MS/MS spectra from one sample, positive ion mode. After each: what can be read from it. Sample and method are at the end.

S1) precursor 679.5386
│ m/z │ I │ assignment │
│ 312.2938 │ 162 │  │
│ 538.5200 │ 1000 │ C34H68NO3+ │
│ 539.5249 │ 319 │  │
│ 540.5269 │ 64 │  │
│ 664.6667 │ 54 │  │
│ 676.5168 │ 49 │  │
│ 677.3084 │ 55 │  │
│ 677.4589 │ 106 │  │
│ 677.5314 │ 195 │  │
│ 679.5407 │ 60 │ precursor │
Interpretation: Ion C36H76N2O7P+, likely [M+H]+ of C36H75N2O7P; structure open. Likely class: Organic phosphoric acids and derivatives. RT 8.0 min.

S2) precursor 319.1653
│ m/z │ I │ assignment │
│ 106.0646 │ 86 │ C7H8N+ │
│ 107.0733 │ 34 │  │
│ 122.0602 │ 23 │  │
│ 123.0437 │ 21 │  │
│ 124.0766 │ 46 │ C7H10NO+ │
│ 132.0811 │ 49 │ C9H10N+ │
│ 134.0603 │ 158 │ C8H8NO+ │
│ 135.0676 │ 54 │  │
│ 136.0770 │ 25 │  │
│ 138.0910 │ 23 │  │
│ 148.0760 │ 1000 │ C9H10NO+ │
│ 149.0794 │ 72 │  │
│ 166.0867 │ 637 │ C9H12NO2+ │
│ 167.0890 │ 69 │  │
│ 176.0695 │ 185 │  │
│ 177.0746 │ 35 │  │
│ 194.0812 │ 545 │ C10H12NO3+ │
│ 195.0835 │ 59 │  │
│ 231.1488 │ 27 │  │
│ 259.1448 │ 53 │ C15H19N2O2+ │
│ 301.1574 │ 25 │  │
Interpretation: Ion C17H23N2O4+, likely [M+H]+ of C17H22N2O4; structure open. RT 2.8 min.

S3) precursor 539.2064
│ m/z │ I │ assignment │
│ 137.0602 │ 840 │ C8H9O2+ │
│ 151.0390 │ 1000 │ C8H7O3+ │
│ 163.0757 │ 107 │ C10H11O2+ │
│ 175.0755 │ 358 │ C11H11O2+ │
│ 187.0754 │ 140 │ C12H11O2+ │
│ 191.0701 │ 591 │ C11H11O3+ │
│ 192.0741 │ 83 │  │
│ 201.0912 │ 132 │ C13H13O2+ │
│ 303.1011 │ 125 │ C20H15O3+ │
│ 307.0966 │ 164 │ C19H15O4+ │
│ 313.0865 │ 81 │ C21H13O3+ │
│ 315.1016 │ 89 │ C21H15O3+ │
│ 317.1183 │ 373 │ C21H17O3+ │
│ 318.1215 │ 127 │  │
│ 321.1120 │ 460 │ C20H17O4+ │
│ 322.1149 │ 108 │  │
│ 333.1125 │ 337 │ C21H17O4+ │
│ 334.1177 │ 107 │  │
│ 335.1272 │ 258 │ C21H19O4+ │
│ 347.1280 │ 374 │ C22H19O4+ │
│ 349.1428 │ 196 │ C22H21O4+ │
│ 359.1284 │ 170 │ C23H19O4+ │
Interpretation: Level 4: C33H31O7+. RT 3.6 min.

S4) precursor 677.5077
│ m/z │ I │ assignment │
│ 128.0300 │ 31 │  │
│ 135.1168 │ 16 │ C10H15+ │
│ 163.1502 │ 10 │  │
│ 197.0784 │ 13 │ C8H14NaO4+ │
│ 319.2269 │ 15 │ C20H31O3+ │
│ 348.2509 │ 53 │ C19H35NNaO3+ │
│ 357.2796 │ 52 │ C24H37O2+ │
│ 358.2773 │ 15 │  │
│ 417.2725 │ 15 │ C22H38N2NaO4+ │
│ 435.2840 │ 127 │ C22H40N2NaO5+ │
│ 436.2845 │ 40 │  │
│ 544.4814 │ 10 │  │
│ 572.4625 │ 18 │  │
│ 590.4757 │ 109 │ C34H65NNaO5+ │
│ 591.4798 │ 39 │  │
│ 592.4901 │ 16 │ C34H67NNaO5+ │
│ 615.5081 │ 14 │ C36H68N2NaO4+ │
│ 659.4929 │ 63 │  │
│ 660.5023 │ 16 │  │
│ 675.4913 │ 32 │  │
│ 675.5410 │ 25 │  │
│ 677.5088 │ 1000 │ precursor │
Interpretation: Ion C37H70N2NaO7+, likely [M+Na]+ of C37H70N2O7; structure open. Likely class: Carboxylic acids and derivatives. RT 9.2 min.
Candidates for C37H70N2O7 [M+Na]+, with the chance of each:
CC(C)CCCCCCCCCCCC(=O)OC(CCCCCCCCCCCC(C)C)CC(=O)NCC(=O)NC(CO)C(=O)O (48%)
NAGlySer 15:0/17:0, CCCCCCCCCCCCCCC(=O)OC(CCCCCCCC)CCCCCCCC(=O)NCC(=O)NC(CO)C(=O)O (7%)
CCCC(C)CCCCCCCCCC(CC(=O)NCC(=O)NC(CO)C(=O)O)OC(=O)CCCCCCCCCCCC(C)C (5%)
other (40%)

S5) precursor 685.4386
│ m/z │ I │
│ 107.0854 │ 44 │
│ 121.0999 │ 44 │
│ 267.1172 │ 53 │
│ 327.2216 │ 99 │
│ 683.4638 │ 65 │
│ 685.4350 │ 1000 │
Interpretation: No confident match or formula. RT 7.2 min.

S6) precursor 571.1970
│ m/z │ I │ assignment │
│ 73.0277 │ 83 │ C3H5O2+ │
│ 89.0603 │ 209 │  │
│ 124.0811 │ 164 │  │
│ 133.0863 │ 364 │  │
│ 137.0589 │ 158 │  │
│ 144.0778 │ 111 │ C5H10N3O2+ │
│ 147.0439 │ 87 │  │
│ 151.0394 │ 1000 │  │
│ 152.0419 │ 108 │  │
│ 166.0878 │ 85 │  │
│ 177.1131 │ 155 │  │
│ 187.0785 │ 104 │  │
│ 218.0780 │ 81 │  │
│ 231.0661 │ 130 │  │
│ 243.0985 │ 102 │  │
│ 269.0833 │ 84 │  │
│ 271.0948 │ 87 │  │
│ 297.1149 │ 126 │  │
│ 321.1118 │ 169 │  │
│ 377.1380 │ 91 │  │
│ 389.1357 │ 138 │  │
│ 553.1880 │ 79 │ C25H27FN8O4P+ │
Interpretation: Level 4: C25H28FN8O5P | [M+H]+. RT 3.2 min.

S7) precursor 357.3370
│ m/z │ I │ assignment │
│ 69.0704 │ 323 │ C5H9+ │
│ 81.0702 │ 332 │ C6H9+ │
│ 83.0858 │ 738 │ C6H11+ │
│ 85.1015 │ 218 │ C6H13+ │
│ 93.0706 │ 515 │ C7H9+ │
│ 95.0856 │ 679 │ C7H11+ │
│ 97.0654 │ 379 │ C6H9O+ │
│ 97.1014 │ 656 │ C7H13+ │
│ 107.0855 │ 673 │ C8H11+ │
│ 109.1009 │ 468 │ C8H13+ │
│ 111.0809 │ 238 │ C7H11O+ │
│ 111.1172 │ 265 │ C8H15+ │
│ 121.1013 │ 812 │ C9H13+ │
│ 125.0961 │ 299 │ C8H13O+ │
│ 135.1170 │ 1000 │ C10H15+ │
│ 139.1123 │ 428 │ C9H15O+ │
│ 149.1326 │ 747 │ C11H17+ │
│ 153.1269 │ 319 │ C10H17O+ │
│ 163.1481 │ 533 │ C12H19+ │
│ 167.1436 │ 263 │ C11H19O+ │
│ 177.1631 │ 326 │ C13H21+ │
│ 303.3051 │ 227 │  │
Interpretation: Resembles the [M+H]+ spectrum of Methyl 12-hydroxyoctadecanoate (CCCCCCC(O)CCCCCCCCCCC(=O)OC, m/z 315.2894); the precursor differs by +C3H6. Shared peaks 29, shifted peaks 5. That gives C22H44O3 ([M+H]+). Suggests C3H6 more (longer chain). Treat the relationship as a lead only. RT 7.0 min.

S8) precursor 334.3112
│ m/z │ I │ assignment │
│ 81.0703 │ 38 │ C6H9+ │
│ 93.0705 │ 58 │ C7H9+ │
│ 95.0860 │ 81 │ C7H11+ │
│ 98.0595 │ 70 │ C5H8NO+ │
│ 107.0860 │ 63 │ C8H11+ │
│ 109.1020 │ 134 │ C8H13+ │
│ 121.1004 │ 52 │ C9H13+ │
│ 126.0930 │ 62 │  │
│ 137.1299 │ 59 │  │
│ 138.0900 │ 52 │  │
│ 152.1065 │ 66 │ C9H14NO+ │
│ 154.1206 │ 40 │  │
│ 168.1393 │ 41 │ C10H18NO+ │
│ 182.1551 │ 48 │ C11H20NO+ │
│ 218.8661 │ 40 │  │
│ 261.2230 │ 67 │  │
│ 334.3102 │ 1000 │ precursor │
Interpretation: The ion is C22H40NO+. RT 7.1 min.
